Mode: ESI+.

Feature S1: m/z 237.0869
84.0453 -- 8 (C4H6NO+)
84.9606 -- 6
94.0657 -- 4 (C6H8N+)
118.0663 -- 5
136.0755 -- 10 (C8H10NO+)
143.0342 -- 11 (C6H7O4+)
146.0600 -- 100 (C9H8NO+)
147.0636 -- 12
150.0569 -- 9
157.0759 -- 15 (C10H9N2+)
166.0498 -- 19 (C8H8NO3+)
174.0570 -- 9
179.0145 -- 5
192.0652 -- 14 (C10H10NO3+)
201.9243 -- 5
203.0575 -- 8
203.0819 -- 15
213.9223 -- 19
218.1289 -- 23
219.1357 -- 7
232.0518 -- 6
237.0867 -- 26 (C11H13N2O4+ precursor)
-> Composition C11H13N2O4+; not identified further. (p = 0.98). Elutes at 0.5 min.
Chance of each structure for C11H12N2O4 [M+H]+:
Formylkynurenine, NC(CC(=O)c1ccccc1NC=O)C(=O)O (0.22)
none of these (0.78)

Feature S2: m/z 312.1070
81.0337 -- 2
85.0285 -- 24 (C4H5O2+)
97.0285 -- 5 (C5H5O2+)
99.0441 -- 2
109.0285 -- 4
122.0600 -- 5 (C7H8NO+)
127.0390 -- 6 (C6H7O3+)
148.0393 -- 3
150.0550 -- 100 (C8H8NO2+)
151.0585 -- 10
162.0551 -- 3
174.0548 -- 2
-> Best ion formula, uncertain: C14H18NO7+. Another ion of the same compound would help confirm this. (p = 0.78). Elutes at 0.6 min.

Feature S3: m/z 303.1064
81.0337 -- 15 (C5H5O+)
85.0286 -- 10 (C4H5O2+)
97.0286 -- 6 (C5H5O2+)
99.0441 -- 13 (C5H7O2+)
101.0598 -- 100 (C5H9O2+)
102.0630 -- 7
102.0913 -- 6
109.0296 -- 8
111.0441 -- 7 (C6H7O2+)
127.0390 -- 17 (C6H7O3+)
139.0026 -- 16
143.0340 -- 7 (C6H7O4+)
157.0134 -- 16 (C6H5O5+)
181.0858 -- 8 (C10H13O3+)
199.0962 -- 5 (C10H15O4+)
213.0392 -- 13 (C9H9O6+)
219.0178 -- 7
231.0501 -- 6 (C9H11O7+)
244.9976 -- 7
263.0073 -- 9
285.0970 -- 11 (C13H17O7+)
303.1089 -- 17 (C13H19O8+ precursor)
-> Composition C13H19O8+; not identified further. Another ion of the same compound would help confirm this. (p = 0.91). Elutes at 0.6 min.

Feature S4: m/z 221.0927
84.9606 -- 5
90.9768 -- 7
91.0544 -- 7 (C7H7+)
119.0494 -- 19 (C8H7O+)
120.0810 -- 8 (C8H10N+)
133.0647 -- 8 (C9H9O+)
147.0444 -- 8 (C9H7O2+)
148.0393 -- 7 (C8H6NO2+)
160.0758 -- 6 (C10H10NO+)
161.0599 -- 25 (C10H9O2+)
163.0392 -- 13 (C9H7O3+)
164.0361 -- 5
166.0883 -- 5
172.1334 -- 12
176.0706 -- 18 (C10H10NO2+)
178.1228 -- 18
190.1463 -- 5
191.0570 -- 7
204.0657 -- 100 (C11H10NO3+)
204.1051 -- 9
205.0691 -- 17
221.0924 -- 71 (C11H13N2O3+ precursor)
-> Best ion formula, uncertain: C11H13N2O3+. (p = 0.78). Elutes at 1.0 min.
Chance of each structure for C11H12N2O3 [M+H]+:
5-hydroxy-l-tryptophan, NC(Cc1c[nH]c2ccc(O)cc12)C(=O)O (0.22)
none of these (0.78)

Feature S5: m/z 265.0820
97.0771 -- 3
98.9753 -- 4
99.0917 -- 19
100.0392 -- 6 (C4H6NO2+)
110.0601 -- 4 (C6H8NO+)
116.9873 -- 3
125.0710 -- 7 (C6H9N2O+)
138.0550 -- 6 (C7H8NO2+)
140.0707 -- 8 (C7H10NO2+)
144.9825 -- 3
147.0460 -- 3
158.9990 -- 4
162.9935 -- 3
166.0500 -- 65 (C8H8NO3+)
167.0536 -- 5
177.0068 -- 4
178.0526 -- 11
204.1049 -- 3
221.0922 -- 6 (C11H13N2O3+)
222.1638 -- 3
247.1115 -- 4
265.0817 -- 100 (C12H13N2O5+ precursor)
-> Likely formula C12H12N2O5 ([M+H]+, ion C12H13N2O5+). (p = 0.75). Elutes at 1.0 min.

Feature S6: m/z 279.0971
81.0705 -- 2
84.9606 -- 4
86.0972 -- 1
87.0442 -- 64 (C4H7O2+)
95.0862 -- 3 (C7H11+)
109.1021 -- 1
138.0554 -- 9 (C7H8NO2+)
149.0253 -- 4
149.0722 -- 1
150.0552 -- 6 (C8H8NO2+)
165.0672 -- 2
166.0499 -- 35 (C8H8NO3+)
167.0556 -- 4
193.0609 -- 40 (C9H9N2O3+)
194.0664 -- 5
200.9214 -- 5
218.9315 -- 1
228.9172 -- 4
233.0950 -- 2
240.0208 -- 4
270.0318 -- 2
279.0967 -- 100 (C13H15N2O5+ precursor)
-> Level 4: C13H14N2O5 | [M+H]+. Elutes at 1.5 min.

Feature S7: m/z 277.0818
84.9606 -- 6
85.0286 -- 21 (C4H5O2+)
87.0442 -- 10 (C4H7O2+)
102.0550 -- 17 (C4H8NO2+)
110.0612 -- 6
138.0552 -- 12 (C7H8NO2+)
149.0251 -- 4
166.0500 -- 100 (C8H8NO3+)
167.0535 -- 10
193.0612 -- 7 (C9H9N2O3+)
213.9258 -- 6
233.0956 -- 7
235.1720 -- 2
277.0816 -- 71 (C13H13N2O5+ precursor)
-> Level 4: C13H12N2O5 | [M+H]+. Elutes at 1.6 min.

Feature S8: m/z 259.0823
98.9754 -- 1
116.9858 -- 1
150.0548 -- 1 (C8H8NO2+)
158.9964 -- 2
170.0712 -- 2 (C10H8N3+)
177.0071 -- 2
178.0498 -- 5 (C9H8NO3+)
188.0818 -- 13 (C10H10N3O+)
189.0858 -- 2
190.0977 -- 1
206.0956 -- 1
208.0438 -- 1
214.0609 -- 2 (C11H8N3O2+)
216.0780 -- 2 (C11H10N3O2+)
231.0870 -- 1 (C11H11N4O2+)
232.0498 -- 1
232.0717 -- 14 (C11H10N3O3+)
233.0748 -- 2
234.0878 -- 2
241.0753 -- 1
243.0800 -- 1
259.0823 -- 100 (C12H11N4O3+ precursor)
-> Likely formula C12H10N4O3 ([M+H]+, ion C12H11N4O3+). Class: Pteridines and derivatives. (p = 0.93). Elutes at 1.9 min.
Chance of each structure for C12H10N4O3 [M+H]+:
8-methoxy-7-methyl-1H-benzo[g]pteridine-2,4-dione, COc1cc2nc3[nH]c(=O)[nH]c(=O)c3nc2cc1C (0.09)
11-hydroxylumichrome, Cc1cc2nc3[nH]c(=O)[nH]c(=O)c3nc2cc1CO (0.07)
none of these (0.84)

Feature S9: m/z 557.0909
84.0812 -- 2
100.0767 -- 2
131.0500 -- 3
137.0615 -- 8
161.0614 -- 3
175.0770 -- 2
209.0831 -- 2
287.0588 -- 9
293.0442 -- 2
309.0034 -- 5
309.0360 -- 100 (C15H10NaO6+)
310.0398 -- 20
458.0870 -- 2
471.0992 -- 7
472.1089 -- 2
513.1003 -- 65 (C23H22NaO12+)
514.1043 -- 24
515.1183 -- 3
557.0922 -- 14 (C24H22NaO14+ precursor)
-> Likely formula C24H22O14 ([M+Na]+, ion C24H22NaO14+). (p = 0.97). Elutes at 2.2 min.

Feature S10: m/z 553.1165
85.0293 -- 6 (C4H5O2+)
97.0290 -- 2
105.0189 -- 3
105.0707 -- 2
127.0388 -- 7 (C6H7O3+)
133.0664 -- 4
137.0233 -- 100 (C7H5O3+)
138.0283 -- 6
139.0406 -- 4
159.0298 -- 2
161.0601 -- 10 (C10H9O2+)
162.0632 -- 8
179.0341 -- 9 (C9H7O4+)
191.0732 -- 6
193.0883 -- 2
203.0352 -- 3
287.0547 -- 26 (C15H11O6+)
288.0632 -- 5
305.0650 -- 27 (C15H13O7+)
306.0728 -- 7
361.0283 -- 2
447.3538 -- 2
-> Likely formula C24H24O15 ([M+H]+, ion C24H25O15+). (p = 0.95). Elutes at 2.3 min.
Chance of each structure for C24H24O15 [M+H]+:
O=C(O)CC(=O)OCC1OC(OC2=C(c3cc(O)c(O)c(O)c3)OC3C=C(O)C=C(O)C3=C2)C(O)C(O)C1O (0.11)
O=C(CC(=O)OC1OC(CO)C(O)C(O)C1O)OC1=C(c2ccc(O)c(O)c2)OC2C=C(O)C=C(O)C2C1=O (0.03)
none of these (0.86)

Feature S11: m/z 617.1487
85.0290 -- 4 (C4H5O2+)
121.0654 -- 4 (C8H9O+)
149.0612 -- 5
161.0611 -- 5
177.0561 -- 5
191.0718 -- 3
193.0893 -- 3
205.1000 -- 3
209.0812 -- 21 (C11H13O4+)
257.0443 -- 41 (C14H9O5+)
285.0446 -- 18
287.0567 -- 5 (C15H11O6+)
321.0406 -- 4
329.0713 -- 3 (C10H17O12+)
351.0513 -- 4
381.0598 -- 7
453.0800 -- 45 (C21H18NaO10+)
454.0916 -- 15
471.0895 -- 49 (C21H20NaO11+)
472.1030 -- 13 (C23H20O11+•)
599.1494 -- 12
617.1473 -- 100 (C27H30NaO15+ precursor)
-> Likely formula C27H30O15 ([M+Na]+, ion C27H30NaO15+). (p = 0.94). Elutes at 2.3 min.
Chance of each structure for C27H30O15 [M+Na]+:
CC1OC(OC2C(c3c(O)cc(O)c4c(=O)c(O)c(-c5ccc(O)cc5)oc34)OC(CO)C(O)C2O)C(O)C(O)C1O (0.14)
Orientin 2''-O-rhamnoside, CC1OC(OC2C(c3c(O)cc(O)c4c(=O)cc(-c5ccc(O)c(O)c5)oc34)OC(CO)C(O)C2O)C(O)C(O)C1O (0.05)
2''-O-rhamnosylisoorietin, CC1OC(OC2C(c3c(O)cc4oc(-c5ccc(O)c(O)c5)cc(=O)c4c3O)OC(CO)C(O)C2O)C(O)C(O)C1O (0.03)
none of these (0.78)

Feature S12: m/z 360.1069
84.0452 -- 2
85.0287 -- 6 (C4H5O2+)
86.0966 -- 8
97.0295 -- 3
112.0771 -- 2
127.0389 -- 4
135.0457 -- 4
145.0284 -- 6 (C9H5O2+)
145.0516 -- 3
152.0728 -- 3
163.0390 -- 100 (C9H7O3+)
164.0434 -- 12
181.1335 -- 19
182.1400 -- 3
198.0798 -- 3
201.1266 -- 4
229.1215 -- 2
287.0599 -- 2
313.0814 -- 5
-> Composition C18H18NO7+; not identified further. Class: Carboxylic acids and derivatives. (p = 1.00). Elutes at 2.3 min.

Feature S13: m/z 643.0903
85.0290 -- 2
134.9609 -- 2
279.9663 -- 2
287.0596 -- 12 (C8H15O11+)
303.0546 -- 8 (C8H15O12+)
303.0897 -- 4
309.0367 -- 100 (C15H10NaO6+)
310.0402 -- 21
327.0497 -- 2
333.9407 -- 2
505.0894 -- 2
513.1004 -- 25
514.1121 -- 8
531.2690 -- 3
555.1143 -- 15
600.1282 -- 3
-> Likely formula C27H24O17 ([M+Na]+, ion C27H24NaO17+). Class: Flavonoids. (p = 0.97). Elutes at 2.4 min.

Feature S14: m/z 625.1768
85.0285 -- 10 (C4H5O2+)
273.0385 -- 10 (C14H9O6+)
301.0387 -- 36 (C8H13O12+)
301.0749 -- 15 (C9H17O11+)
303.0486 -- 12 (C15H11O7+)
313.0699 -- 81 (C17H13O6+)
314.0732 -- 15
325.0704 -- 12 (C18H13O6+)
327.0858 -- 7 (C18H15O6+)
337.0703 -- 10 (C19H13O6+)
339.0862 -- 16 (C19H15O6+)
343.0811 -- 24 (C18H15O7+)
353.1085 -- 12 (C13H21O11+)
367.0812 -- 14 (C20H15O7+)
381.0973 -- 31 (C21H17O7+)
383.0755 -- 9 (C20H15O8+)
409.0919 -- 63
410.0952 -- 14
427.1024 -- 100 (C22H19O9+)
428.1064 -- 29
445.1128 -- 29 (C22H21O10+)
446.1167 -- 8
-> Composition C28H33O16+; not identified further. Class: Flavonoids. (p = 1.00). Elutes at 2.5 min.

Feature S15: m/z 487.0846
85.0285 -- 1
185.0421 -- 16 (C6H10NaO5+)
186.0453 -- 1
324.0238 -- 13 (C15H9NaO7+•)
325.0312 -- 25 (C15H10NaO7+)
326.0346 -- 5
487.0847 -- 100 (C21H20NaO12+ precursor)
-> Composition C21H20NaO12+; not identified further. Class: Flavonoids. (p = 1.00). Elutes at 2.6 min.

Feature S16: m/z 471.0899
85.0292 -- 1
185.0421 -- 12 (C6H10NaO5+)
186.0479 -- 1
307.9943 -- 1
308.0285 -- 11 (C15H9NaO6+•)
308.9857 -- 1
309.0015 -- 1
309.0360 -- 22 (C15H10NaO6+)
310.0395 -- 4
471.0899 -- 100 (C21H20NaO11+ precursor)
-> Composition C21H20NaO11+; not identified further. Class: Flavonoids. (p = 0.99). Elutes at 2.7 min.

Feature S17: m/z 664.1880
85.0286 -- 14 (C4H5O2+)
156.0660 -- 11 (C7H10NO3+)
160.0608 -- 22 (C6H10NO4+)
287.0543 -- 18 (C15H11O6+)
299.0546 -- 100 (C16H11O6+)
300.0583 -- 15
313.0751 -- 10 (C10H17O11+)
327.0500 -- 40 (C17H11O7+)
329.0656 -- 48 (C17H13O7+)
330.0687 -- 10
339.0504 -- 57 (C18H11O7+)
340.0547 -- 10
341.0655 -- 29 (C18H13O7+)
359.0772 -- 21 (C18H15O8+)
420.1151 -- 9 (C16H22NO12+)
438.1260 -- 9 (C16H24NO13+)
464.0975 -- 11 (C21H20O12+•)
482.1082 -- 89 (C24H20NO10+)
483.1115 -- 32
500.1184 -- 14 (C24H22NO11+)
518.1292 -- 56 (C24H24NO12+)
519.1317 -- 18
-> Likely formula C30H33NO16 ([M+H]+, ion C30H34NO16+). (p = 0.96). Elutes at 2.7 min.

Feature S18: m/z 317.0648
84.0451 -- 1
84.9607 -- 1
85.0288 -- 1 (C4H5O2+)
86.0972 -- 1
107.0501 -- 1 (C7H7O+)
130.0509 -- 1
137.0246 -- 1
139.0402 -- 1
151.0409 -- 1
153.0182 -- 2 (C7H5O4+)
229.0530 -- 1
245.0459 -- 1 (C13H9O5+)
246.0551 -- 1
257.0438 -- 2 (C14H9O5+)
272.0958 -- 1
273.0437 -- 1
274.0476 -- 3 (C14H10O6+•)
285.0388 -- 4 (C15H9O6+)
286.0461 -- 1
302.0416 -- 13 (C15H10O7+•)
303.0464 -- 3
317.0654 -- 100 (C16H13O7+ precursor)
-> Composition C16H13O7+; not identified further. Class: Flavonoids. (p = 1.00). Elutes at 2.8 min.

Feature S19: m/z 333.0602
137.0234 -- 34 (C7H5O3+)
138.0269 -- 2
223.0242 -- 2
255.1169 -- 2
273.0391 -- 100 (C14H9O6+)
274.0426 -- 20
288.0858 -- 3
-> Likely formula C16H12O8 ([M+H]+, ion C16H13O8+). (p = 0.93). Elutes at 2.9 min.
Chance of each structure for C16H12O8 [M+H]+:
COC(=O)C12Oc3cccc(O)c3C(=O)C1=C(O)OC=C(C)C2=O (0.13)
COC1(C(=O)c2ccc(O)c(O)c2)Oc2cc(O)cc(O)c2C1=O (0.04)
Xanthepinone, COC(=O)C1(O)C(=O)C(C)=COc2oc3cccc(O)c3c(=O)c21 (0.03)
none of these (0.80)

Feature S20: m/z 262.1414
83.0503 -- 2
90.9775 -- 6
109.1014 -- 10 (C8H13+)
111.0440 -- 25 (C6H7O2+)
111.0816 -- 5
121.1024 -- 5
131.0863 -- 3
135.1182 -- 6
145.1028 -- 7
147.1190 -- 2
153.1297 -- 11
163.1119 -- 41 (C11H15O+)
164.1174 -- 8
173.0962 -- 11 (C12H13O+)
181.1223 -- 50 (C11H17O2+)
182.1289 -- 7
191.1068 -- 67 (C12H15O2+)
192.1131 -- 12
209.1177 -- 16 (C12H17O3+)
227.1280 -- 100
228.1314 -- 19
262.1413 -- 82 (C13H21NNaO3+ precursor)
-> Composition C13H21NNaO3+; not identified further. Another ion of the same compound would help confirm this. (p = 0.97). Elutes at 3.0 min.

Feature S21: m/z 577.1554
85.0285 -- 46 (C4H5O2+)
283.0597 -- 80 (C16H11O5+)
299.0543 -- 69 (C16H11O6+)
300.0577 -- 16
313.0698 -- 28 (C17H13O6+)
323.0591 -- 18 (C11H15O11+)
323.0966 -- 27 (C12H19O10+)
325.0701 -- 22 (C18H13O6+)
329.0646 -- 19 (C17H13O7+)
339.0925 -- 16 (C12H19O11+)
351.0867 -- 35 (C20H15O6+)
353.0652 -- 19 (C19H13O7+)
367.0813 -- 24 (C20H15O7+)
379.0815 -- 87 (C21H15O7+)
395.0764 -- 54 (C21H15O8+)
396.0801 -- 17
397.0920 -- 100 (C21H17O8+)
413.0865 -- 62 (C21H17O9+)
414.0901 -- 18
415.1024 -- 62 (C21H19O9+)
431.0969 -- 36 (C21H19O10+)
433.1125 -- 25 (C21H21O10+)
-> Likely formula C27H28O14 ([M+H]+, ion C27H29O14+). Class: Flavonoids. (p = 0.82). Elutes at 3.0 min.

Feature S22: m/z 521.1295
81.0341 -- 6 (C5H5O+)
81.0706 -- 3
85.0291 -- 6 (C4H5O2+)
86.0969 -- 3
90.9769 -- 3
97.0291 -- 4
109.0290 -- 5 (C6H5O2+)
120.0821 -- 5
121.0660 -- 3
127.0398 -- 5 (C6H7O3+)
147.0444 -- 22 (C9H7O2+)
179.0504 -- 3
187.0611 -- 4 (C8H11O5+)
209.0838 -- 22
251.0935 -- 4
302.0454 -- 3
317.0652 -- 100 (C16H13O7+)
318.0741 -- 15 (C16H14O7+•)
435.3316 -- 3
447.3531 -- 4
474.1146 -- 3
503.2556 -- 4
-> Composition C24H25O13+; not identified further. Class: Flavonoids. (p = 0.98). Elutes at 3.1 min.

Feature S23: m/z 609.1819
85.0285 -- 30 (C4H5O2+)
301.0699 -- 16 (C16H13O6+)
313.0700 -- 94 (C17H13O6+)
314.0733 -- 24
325.0697 -- 13 (C18H13O6+)
327.0852 -- 9 (C18H15O6+)
337.0703 -- 10 (C19H13O6+)
339.0861 -- 20 (C19H15O6+)
341.0653 -- 11 (C18H13O7+)
343.0810 -- 27 (C18H15O7+)
353.1027 -- 18 (C20H17O6+)
367.0813 -- 17 (C20H15O7+)
381.0969 -- 36 (C21H17O7+)
382.1008 -- 10
395.0751 -- 9
409.0919 -- 76
410.0953 -- 21
427.1024 -- 100 (C22H19O9+)
428.1055 -- 28
445.1130 -- 73 (C22H21O10+)
446.1165 -- 22
463.1239 -- 20 (C22H23O11+)
-> Likely formula C28H32O15 ([M+H]+, ion C28H33O15+). (p = 0.98). Elutes at 3.1 min.

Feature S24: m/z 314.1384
81.0705 -- 3
81.9628 -- 2
91.0549 -- 2
93.0702 -- 3
95.0863 -- 4
119.0868 -- 2
121.0648 -- 33 (C8H9O+)
123.1182 -- 3
135.9894 -- 2
137.0244 -- 3
137.0973 -- 3
145.0284 -- 31 (C9H5O2+)
146.0975 -- 2
149.0615 -- 3
177.0548 -- 100 (C10H9O3+)
178.0596 -- 8
195.1396 -- 3
204.9359 -- 2
217.0645 -- 20 (C16H9O+)
232.9305 -- 7
250.9421 -- 8
-> Composition C18H20NO4+; not identified further. Class: Phenols. (p = 1.00). Elutes at 3.2 min.

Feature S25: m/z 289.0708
84.9599 -- 3
90.9767 -- 9
111.0079 -- 3 (C5H3O3+)
123.0439 -- 3 (C7H7O2+)
135.0443 -- 4 (C8H7O2+)
135.0804 -- 5
145.0285 -- 7 (C9H5O2+)
153.0183 -- 71 (C7H5O4+)
154.0216 -- 6
154.0499 -- 2
163.0391 -- 82 (C9H7O3+)
164.0425 -- 10
171.0289 -- 7 (C7H7O5+)
179.0338 -- 9 (C9H7O4+)
187.0387 -- 3 (C11H7O3+)
220.9346 -- 2
259.1437 -- 2
271.0600 -- 3 (C15H11O5+)
289.0703 -- 100 (C15H13O6+ precursor)
-> C15H12O6, seen as [M+H]+. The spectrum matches Eriodictyol, O=C1CC(c2ccc(O)c(O)c2)Oc2cc(O)cc(O)c21 (MSI level 2). The spectrum does not separate it from 3-(3,4-Dihydroxyphenyl)-1-(2,4,6-trihydroxyphenyl)prop-2-en-1-one (O=C(C=Cc1ccc(O)c(O)c1)c1c(O)cc(O)cc1O). Belongs to Phenylpropanoids and polyketides / Flavonoids. Elutes at 3.2 min.

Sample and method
Organism or sample type: Zea mays with Bacillus subtilis
MS platform: Q-Exactive
Preparation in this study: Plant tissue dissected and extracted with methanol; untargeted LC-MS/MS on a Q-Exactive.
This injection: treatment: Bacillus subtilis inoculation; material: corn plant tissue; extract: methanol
Study: Corn-Bacillus Interaction V
Tags: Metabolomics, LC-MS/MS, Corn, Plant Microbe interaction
